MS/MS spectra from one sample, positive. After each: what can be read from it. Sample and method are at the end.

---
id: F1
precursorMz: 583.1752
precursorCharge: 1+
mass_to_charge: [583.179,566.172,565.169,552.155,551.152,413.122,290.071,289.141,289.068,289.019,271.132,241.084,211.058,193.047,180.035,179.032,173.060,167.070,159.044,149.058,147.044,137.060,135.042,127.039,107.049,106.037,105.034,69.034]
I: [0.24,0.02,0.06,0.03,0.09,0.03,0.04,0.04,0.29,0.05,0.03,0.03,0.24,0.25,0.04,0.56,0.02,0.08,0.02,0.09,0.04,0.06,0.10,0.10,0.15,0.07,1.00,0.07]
ion: ["precursor",null,"C28H30NaO11+ loss of H2O",null,"C27H28NaO11+ loss of CH4O",null,null,"C15H22NaO4+","C13H14NaO6+","C10H9O10+",null,null,"C8H12NaO5+","C8H10NaO4+",null,"C7H8NaO4+",null,"C9H11O3+",null,"C7H10NaO2+",null,"C8H9O2+","C6H8NaO2+","C6H7O3+","C7H7O+",null,"C7H5O+","C4H5O+"]
Call: C28H32NaO12+; most likely C28H32O12 as [M+Na]+. No structure assigned. RT = 3.6 min

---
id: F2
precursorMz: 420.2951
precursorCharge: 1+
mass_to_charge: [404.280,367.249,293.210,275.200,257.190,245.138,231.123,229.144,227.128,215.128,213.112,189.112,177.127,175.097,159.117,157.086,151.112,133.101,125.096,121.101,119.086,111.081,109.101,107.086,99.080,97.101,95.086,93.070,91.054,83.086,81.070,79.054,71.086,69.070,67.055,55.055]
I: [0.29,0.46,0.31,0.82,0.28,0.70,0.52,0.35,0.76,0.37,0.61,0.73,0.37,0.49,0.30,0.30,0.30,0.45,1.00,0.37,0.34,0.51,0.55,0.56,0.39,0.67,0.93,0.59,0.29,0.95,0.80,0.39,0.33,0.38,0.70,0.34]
ion: [null,"C21H35O5+ loss of 2 H2O + NH3","C18H29O3+","C18H27O2+","C18H25O+","C12H21O5+","C11H19O5+","C12H21O4+","C12H19O4+","C11H19O4+","C11H17O4+","C9H17O4+","C12H17O+","C8H15O4+","C12H15+","C8H13O3+","C10H15O+","C10H13+","C8H13O+","C9H13+","C9H11+","C7H11O+","C8H13+","C8H11+","C6H11O+","C7H13+","C7H11+","C7H9+","C7H7+","C6H11+","C6H9+","C6H7+","C5H11+","C5H9+","C5H7+","C4H7+"]
Call: C21H42NO7+; most likely C21H38O7 as [M+NH4]+. No structure assigned. RT = 3.7 min

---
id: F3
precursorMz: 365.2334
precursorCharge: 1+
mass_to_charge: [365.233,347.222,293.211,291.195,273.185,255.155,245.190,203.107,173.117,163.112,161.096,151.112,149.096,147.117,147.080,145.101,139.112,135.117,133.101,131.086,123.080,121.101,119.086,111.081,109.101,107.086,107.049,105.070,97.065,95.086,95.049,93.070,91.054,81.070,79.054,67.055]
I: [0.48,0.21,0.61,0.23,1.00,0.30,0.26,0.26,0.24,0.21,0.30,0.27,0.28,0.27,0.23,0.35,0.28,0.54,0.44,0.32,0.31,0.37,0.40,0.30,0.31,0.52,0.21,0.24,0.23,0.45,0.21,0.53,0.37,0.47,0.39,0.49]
ion: ["precursor","C21H31O4+ loss of H2O","C18H29O3+ loss of C3H4O2","C18H27O3+ loss of C3H6O2","C18H25O2+ loss of C3H8O3",null,"C17H25O+","C13H15O2+","C9H17O3+","C11H15O+","C11H13O+","C10H15O+","C10H13O+","C11H15+","C10H11O+","C11H13+","C9H15O+","C10H15+","C10H13+","C10H11+","C8H11O+","C9H13+","C9H11+","C7H11O+","C8H13+","C8H11+","C7H7O+","C8H9+","C6H9O+","C7H11+","C6H7O+","C7H9+","C7H7+","C6H9+","C6H7+","C5H7+"]
Call: Ion formula C21H33O5+; adduct and structure open. RT = 3.7 min

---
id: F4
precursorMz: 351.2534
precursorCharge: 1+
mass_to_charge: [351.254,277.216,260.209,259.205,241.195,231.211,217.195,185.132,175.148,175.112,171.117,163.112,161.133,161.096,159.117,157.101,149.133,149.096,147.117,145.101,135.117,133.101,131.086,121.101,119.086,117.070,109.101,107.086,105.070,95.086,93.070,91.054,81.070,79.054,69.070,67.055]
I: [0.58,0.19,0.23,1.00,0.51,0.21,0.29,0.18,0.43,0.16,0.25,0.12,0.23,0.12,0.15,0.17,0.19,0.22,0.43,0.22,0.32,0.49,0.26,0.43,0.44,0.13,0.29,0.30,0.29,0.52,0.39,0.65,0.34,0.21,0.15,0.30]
ion: ["precursor","C18H29O2+ loss of C3H6O2",null,"C18H27O+ loss of C3H8O3","C18H25+","C17H27+","C16H25+","C14H17+","C13H19+","C12H15O+","C13H15+","C11H15O+","C12H17+","C11H13O+","C12H15+","C12H13+","C11H17+","C10H13O+","C11H15+","C11H13+","C10H15+","C10H13+","C10H11+","C9H13+","C9H11+","C9H9+","C8H13+","C8H11+","C8H9+","C7H11+","C7H9+","C7H7+","C6H9+","C6H7+","C5H9+","C5H7+"]
Call: Ion formula C21H35O4+; adduct and structure open. RT = 3.7 min

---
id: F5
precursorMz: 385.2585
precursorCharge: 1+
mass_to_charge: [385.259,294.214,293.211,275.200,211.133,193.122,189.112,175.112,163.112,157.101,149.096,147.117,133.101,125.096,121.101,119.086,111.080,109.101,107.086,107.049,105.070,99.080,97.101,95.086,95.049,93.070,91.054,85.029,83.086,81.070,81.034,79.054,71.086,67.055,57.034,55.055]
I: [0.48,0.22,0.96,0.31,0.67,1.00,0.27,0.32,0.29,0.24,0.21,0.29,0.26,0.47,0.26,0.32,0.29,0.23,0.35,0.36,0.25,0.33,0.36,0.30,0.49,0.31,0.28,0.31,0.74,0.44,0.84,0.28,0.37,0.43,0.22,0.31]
ion: ["precursor",null,"C18H29O3+ loss of C3H8O3","C18H27O2+","C12H19O3+","C12H17O2+","C9H17O4+","C12H15O+","C11H15O+","C12H13+","C10H13O+","C11H15+","C10H13+","C8H13O+","C9H13+","C9H11+","C7H11O+","C8H13+","C8H11+","C7H7O+","C8H9+","C6H11O+","C7H13+","C7H11+","C6H7O+","C7H9+","C7H7+","C4H5O2+","C6H11+","C6H9+","C5H5O+","C6H7+","C5H11+","C5H7+","C3H5O+","C4H7+"]
Call: Ion formula C21H37O6+; adduct and structure open. RT = 3.7 min

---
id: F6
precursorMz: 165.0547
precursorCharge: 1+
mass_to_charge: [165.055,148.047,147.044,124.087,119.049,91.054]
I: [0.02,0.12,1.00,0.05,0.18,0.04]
ion: ["precursor",null,"C9H7O2+ loss of H2O",null,"C8H7O+ loss of CH2O2",null]
Call: Ion formula C9H9O3+; adduct and structure open. Class: Cinnamic acids and derivatives. RT = 3.7 min

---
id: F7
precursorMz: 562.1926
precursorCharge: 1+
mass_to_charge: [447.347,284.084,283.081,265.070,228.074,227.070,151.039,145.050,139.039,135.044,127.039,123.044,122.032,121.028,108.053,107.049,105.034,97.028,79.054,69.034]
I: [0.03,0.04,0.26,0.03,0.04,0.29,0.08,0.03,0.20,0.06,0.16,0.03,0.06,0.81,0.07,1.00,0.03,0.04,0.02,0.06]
ion: [null,null,"C13H15O7+",null,null,"C14H11O3+","C8H7O3+",null,"C7H7O3+","C8H7O2+","C6H7O3+",null,null,"C7H5O2+",null,"C7H7O+",null,null,null,"C4H5O+"]
Call: C27H32NO12+; most likely C27H28O12 as [M+NH4]+. No structure assigned. RT = 3.7 min

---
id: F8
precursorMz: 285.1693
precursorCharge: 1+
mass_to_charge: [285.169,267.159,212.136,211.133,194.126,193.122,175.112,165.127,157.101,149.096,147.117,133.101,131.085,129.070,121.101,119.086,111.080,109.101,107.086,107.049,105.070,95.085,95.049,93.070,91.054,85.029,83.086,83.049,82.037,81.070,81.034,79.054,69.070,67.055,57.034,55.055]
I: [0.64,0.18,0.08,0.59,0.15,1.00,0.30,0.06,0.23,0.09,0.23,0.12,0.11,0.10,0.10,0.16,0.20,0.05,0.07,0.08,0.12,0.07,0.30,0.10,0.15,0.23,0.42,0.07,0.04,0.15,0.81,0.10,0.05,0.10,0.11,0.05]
ion: ["precursor","C15H23O4+ loss of H2O",null,"C12H19O3+ loss of C3H6O2",null,"C12H17O2+ loss of C3H8O3","C12H15O+","C11H17O+","C12H13+","C10H13O+","C11H15+","C10H13+","C10H11+","C10H9+","C9H13+","C9H11+","C7H11O+","C8H13+","C8H11+","C7H7O+","C8H9+","C7H11+","C6H7O+","C7H9+","C7H7+","C4H5O2+","C6H11+","C5H7O+",null,"C6H9+","C5H5O+","C6H7+","C5H9+","C5H7+","C3H5O+","C4H7+"]
Call: Ion formula C15H25O5+; adduct and structure open. RT = 3.7 min

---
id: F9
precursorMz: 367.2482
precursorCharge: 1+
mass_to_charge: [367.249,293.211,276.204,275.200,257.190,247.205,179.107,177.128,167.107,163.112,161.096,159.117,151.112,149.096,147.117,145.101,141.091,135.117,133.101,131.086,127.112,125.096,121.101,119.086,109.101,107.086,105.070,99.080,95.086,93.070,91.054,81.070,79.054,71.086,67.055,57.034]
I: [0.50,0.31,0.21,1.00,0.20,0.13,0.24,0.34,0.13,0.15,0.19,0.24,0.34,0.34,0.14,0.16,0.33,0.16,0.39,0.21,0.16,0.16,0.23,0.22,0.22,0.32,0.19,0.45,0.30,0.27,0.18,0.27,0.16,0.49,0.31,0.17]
ion: ["precursor","C18H29O3+ loss of C3H6O2",null,"C18H27O2+ loss of C3H8O3","C18H25O+",null,"C11H15O2+","C12H17O+","C10H15O2+","C11H15O+","C11H13O+","C12H15+","C10H15O+","C10H13O+","C11H15+","C11H13+",null,"C10H15+","C10H13+","C10H11+",null,"C8H13O+","C9H13+","C9H11+","C8H13+","C8H11+","C8H9+",null,"C7H11+","C7H9+","C7H7+","C6H9+","C6H7+",null,"C5H7+",null]
Call: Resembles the [M+H-H2O]+ spectrum of FA 18:2;O3 (m/z 311.2217); the precursor differs by +C3H4O. (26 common, 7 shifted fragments) Ion formula C21H35O5+. Treat the relationship as a lead only. RT = 3.9 min

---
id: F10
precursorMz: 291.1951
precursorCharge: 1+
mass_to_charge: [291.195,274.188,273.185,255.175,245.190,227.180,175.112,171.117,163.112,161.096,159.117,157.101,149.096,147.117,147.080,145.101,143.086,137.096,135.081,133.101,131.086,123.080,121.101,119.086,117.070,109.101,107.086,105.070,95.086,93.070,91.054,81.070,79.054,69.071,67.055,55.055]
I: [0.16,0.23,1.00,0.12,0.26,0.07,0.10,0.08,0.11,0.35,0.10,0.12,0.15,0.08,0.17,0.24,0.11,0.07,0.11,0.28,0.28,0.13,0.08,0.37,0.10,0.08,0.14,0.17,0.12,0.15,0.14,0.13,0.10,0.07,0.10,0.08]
ion: ["precursor",null,"C18H25O2+ loss of H2O","C18H23O+ loss of 2 H2O","C17H25O+ loss of CH2O2","C17H23+ loss of CH2O2 + H2O","C12H15O+","C13H15+","C11H15O+","C11H13O+","C12H15+","C12H13+",null,"C11H15+","C10H11O+","C11H13+","C11H11+",null,"C9H11O+","C10H13+","C10H11+","C8H11O+",null,"C9H11+","C9H9+","C8H13+","C8H11+","C8H9+","C7H11+","C7H9+","C7H7+","C6H9+","C6H7+",null,null,null]
Call: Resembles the [M+H-H2O]+ spectrum of Prostaglandin A1 (CCCCCC(O)C=CC1C=CC(=O)C1CCCCCCC(=O)O, m/z 319.2268); the precursor differs by -C2H4. (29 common, 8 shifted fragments) Ion formula C18H27O3+. Treat the relationship as a lead only. RT = 3.9 min

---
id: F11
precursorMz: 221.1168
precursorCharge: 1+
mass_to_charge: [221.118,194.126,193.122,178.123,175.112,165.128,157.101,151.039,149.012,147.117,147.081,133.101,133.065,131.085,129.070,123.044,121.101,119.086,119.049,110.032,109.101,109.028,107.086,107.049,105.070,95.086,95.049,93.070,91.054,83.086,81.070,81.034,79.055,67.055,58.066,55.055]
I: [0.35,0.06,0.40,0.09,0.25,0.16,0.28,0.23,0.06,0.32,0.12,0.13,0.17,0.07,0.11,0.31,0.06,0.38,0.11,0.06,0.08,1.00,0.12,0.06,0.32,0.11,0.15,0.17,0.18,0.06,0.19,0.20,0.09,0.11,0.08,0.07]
ion: ["precursor",null,"C12H17O2+ loss of CO",null,"C12H15O+ loss of CH2O2","C11H17O+ loss of C2O2","C12H13+ loss of CH2O2 + H2O","C8H7O3+ loss of C5H10",null,"C11H15+ loss of C2H2O3","C10H11O+ loss of C3H6O2","C10H13+ loss of C3H4O3","C9H9O+ loss of C4H8O2","C10H11+ loss of C3H6O3","C10H9+ loss of C3H8O3","C7H7O2+ loss of C6H10O","C9H13+","C9H11+","C8H7O+",null,"C8H13+","C6H5O2+","C8H11+","C7H7O+","C8H9+","C7H11+","C6H7O+","C7H9+","C7H7+","C6H11+","C6H9+","C5H5O+","C6H7+","C5H7+",null,"C4H7+"]
Call: Ion formula C13H17O3+; adduct and structure open. RT = 3.9 min

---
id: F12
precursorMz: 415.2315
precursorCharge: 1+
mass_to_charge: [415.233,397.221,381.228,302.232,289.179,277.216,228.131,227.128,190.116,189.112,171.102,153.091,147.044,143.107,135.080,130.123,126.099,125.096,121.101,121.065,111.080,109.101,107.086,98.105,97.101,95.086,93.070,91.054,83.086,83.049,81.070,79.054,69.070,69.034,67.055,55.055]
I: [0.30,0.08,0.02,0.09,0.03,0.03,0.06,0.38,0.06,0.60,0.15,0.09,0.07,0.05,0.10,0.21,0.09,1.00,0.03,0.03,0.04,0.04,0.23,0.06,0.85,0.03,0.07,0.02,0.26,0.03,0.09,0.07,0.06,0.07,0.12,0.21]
ion: ["precursor","C21H33O7+ loss of H2O",null,null,null,null,null,"C12H19O4+",null,"C9H17O4+","C9H15O3+","C9H13O2+","C9H7O2+","C8H15O2+","C9H11O+",null,null,"C8H13O+",null,null,null,"C8H13+","C8H11+",null,"C7H13+",null,"C7H9+",null,"C6H11+",null,"C6H9+","C6H7+","C5H9+","C4H5O+","C5H7+","C4H7+"]
Call: Ion formula C21H35O8+; adduct and structure open. RT = 3.9 min

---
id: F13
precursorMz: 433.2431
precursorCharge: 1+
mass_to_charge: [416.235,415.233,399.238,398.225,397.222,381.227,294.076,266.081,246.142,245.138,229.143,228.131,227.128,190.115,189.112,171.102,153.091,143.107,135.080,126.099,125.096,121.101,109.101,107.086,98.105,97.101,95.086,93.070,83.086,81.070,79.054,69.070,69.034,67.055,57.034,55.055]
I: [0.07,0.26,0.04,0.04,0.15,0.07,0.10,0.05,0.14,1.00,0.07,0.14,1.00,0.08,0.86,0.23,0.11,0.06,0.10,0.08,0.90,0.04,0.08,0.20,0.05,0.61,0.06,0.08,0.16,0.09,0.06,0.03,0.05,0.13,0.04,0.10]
ion: [null,"C21H35O8+ loss of H2O",null,null,"C21H33O7+ loss of 2 H2O",null,null,null,null,"C12H21O5+","C12H21O4+",null,"C12H19O4+",null,"C9H17O4+","C9H15O3+","C9H13O2+","C8H15O2+","C9H11O+",null,"C8H13O+",null,"C8H13+","C8H11+",null,"C7H13+","C7H11+","C7H9+","C6H11+","C6H9+","C6H7+",null,"C4H5O+","C5H7+","C3H5O+","C4H7+"]
Call: Best ion formula, uncertain: C21H37O9+. RT = 3.9 min

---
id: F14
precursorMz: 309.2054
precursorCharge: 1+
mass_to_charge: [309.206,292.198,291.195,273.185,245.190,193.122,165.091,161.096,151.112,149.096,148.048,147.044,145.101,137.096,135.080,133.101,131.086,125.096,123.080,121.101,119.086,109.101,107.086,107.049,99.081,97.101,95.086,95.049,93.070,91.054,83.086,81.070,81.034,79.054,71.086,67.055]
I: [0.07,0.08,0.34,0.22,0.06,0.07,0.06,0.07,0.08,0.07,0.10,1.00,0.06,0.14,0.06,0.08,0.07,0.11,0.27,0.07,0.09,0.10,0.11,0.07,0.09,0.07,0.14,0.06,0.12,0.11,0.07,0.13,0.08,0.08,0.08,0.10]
ion: ["precursor",null,"C18H27O3+ loss of H2O","C18H25O2+ loss of 2 H2O","C17H25O+ loss of CH2O2 + H2O","C12H17O2+","C10H13O2+","C11H13O+","C10H15O+","C10H13O+",null,"C9H7O2+","C11H13+","C9H13O+","C9H11O+","C10H13+","C10H11+","C8H13O+","C8H11O+","C9H13+","C9H11+","C8H13+","C8H11+","C7H7O+","C6H11O+","C7H13+","C7H11+","C6H7O+","C7H9+","C7H7+","C6H11+","C6H9+","C5H5O+","C6H7+","C5H11+","C5H7+"]
Call: Ion formula C18H29O4+; adduct and structure open. RT = 3.9 min

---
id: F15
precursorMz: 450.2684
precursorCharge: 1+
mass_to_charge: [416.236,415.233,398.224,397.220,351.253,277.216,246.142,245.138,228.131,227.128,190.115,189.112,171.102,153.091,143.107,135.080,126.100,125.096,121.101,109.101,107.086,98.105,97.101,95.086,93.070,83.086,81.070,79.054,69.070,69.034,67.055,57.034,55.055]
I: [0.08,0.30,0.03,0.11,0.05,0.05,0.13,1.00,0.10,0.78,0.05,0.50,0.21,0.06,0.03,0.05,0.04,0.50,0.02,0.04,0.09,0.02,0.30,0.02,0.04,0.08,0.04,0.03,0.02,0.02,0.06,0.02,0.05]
ion: [null,"C21H35O8+ loss of H2O + NH3",null,"C21H33O7+ loss of 2 H2O + NH3",null,"C18H29O2+",null,"C12H21O5+",null,"C12H19O4+",null,"C9H17O4+","C9H15O3+","C9H13O2+",null,"C9H11O+",null,"C8H13O+",null,null,"C8H11+",null,"C7H13+",null,"C7H9+","C6H11+",null,null,null,null,"C5H7+",null,"C4H7+"]
Call: Best ion formula, uncertain: C21H40NO9+. RT = 3.9 min

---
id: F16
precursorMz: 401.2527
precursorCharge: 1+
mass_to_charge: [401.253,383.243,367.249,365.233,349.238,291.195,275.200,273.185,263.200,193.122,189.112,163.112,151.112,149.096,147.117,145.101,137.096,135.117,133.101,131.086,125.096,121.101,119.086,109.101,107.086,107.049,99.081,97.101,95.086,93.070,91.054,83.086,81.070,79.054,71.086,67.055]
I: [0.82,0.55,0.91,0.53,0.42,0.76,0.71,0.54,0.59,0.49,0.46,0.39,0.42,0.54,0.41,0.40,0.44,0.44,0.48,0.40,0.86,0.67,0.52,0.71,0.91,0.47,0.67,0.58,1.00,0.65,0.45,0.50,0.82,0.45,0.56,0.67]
ion: ["precursor","C21H35O6+ loss of H2O",null,"C21H33O5+ loss of 2 H2O",null,"C18H27O3+","C18H27O2+","C18H25O2+","C17H27O2+","C12H17O2+","C9H17O4+","C11H15O+","C10H15O+","C10H13O+","C11H15+","C11H13+","C9H13O+","C10H15+","C10H13+","C10H11+","C8H13O+","C9H13+","C9H11+","C8H13+","C8H11+","C7H7O+","C6H11O+","C7H13+","C7H11+","C7H9+","C7H7+","C6H11+","C6H9+","C6H7+","C5H11+","C5H7+"]
Call: Ion formula C21H37O7+; adduct and structure open. RT = 4.0 min

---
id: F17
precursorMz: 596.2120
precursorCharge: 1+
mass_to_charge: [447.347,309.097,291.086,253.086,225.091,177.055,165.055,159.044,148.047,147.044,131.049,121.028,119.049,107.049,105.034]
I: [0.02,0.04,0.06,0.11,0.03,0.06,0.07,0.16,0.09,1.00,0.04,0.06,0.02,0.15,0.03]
ion: [null,"C15H17O7+","C15H15O6+","C16H13O3+",null,"C10H9O3+","C9H9O3+","C10H7O2+",null,"C9H7O2+",null,"C7H5O2+",null,"C7H7O+",null]
Call: C31H34NO11+; most likely C31H30O11 as [M+NH4]+. No structure assigned. RT = 4.0 min

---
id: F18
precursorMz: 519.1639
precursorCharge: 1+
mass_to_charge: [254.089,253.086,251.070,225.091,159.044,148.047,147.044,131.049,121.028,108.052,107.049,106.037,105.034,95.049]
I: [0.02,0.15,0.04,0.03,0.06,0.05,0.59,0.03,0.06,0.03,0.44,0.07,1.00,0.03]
ion: [null,"C16H13O3+","C16H11O3+",null,"C10H7O2+",null,"C9H7O2+",null,"C7H5O2+",null,"C7H7O+",null,"C7H5O+",null]
Call: Ion formula C29H27O9+; adduct and structure open. RT = 4.0 min

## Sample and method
Organism: Mus musculus
Acquired on: Q Exactive
Material: feces
Strain: C57BL/6N
Method: C18 UHPLC, Q Exactive, positive mode
Data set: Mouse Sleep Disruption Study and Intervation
Tags: Sleep Disruption
Repository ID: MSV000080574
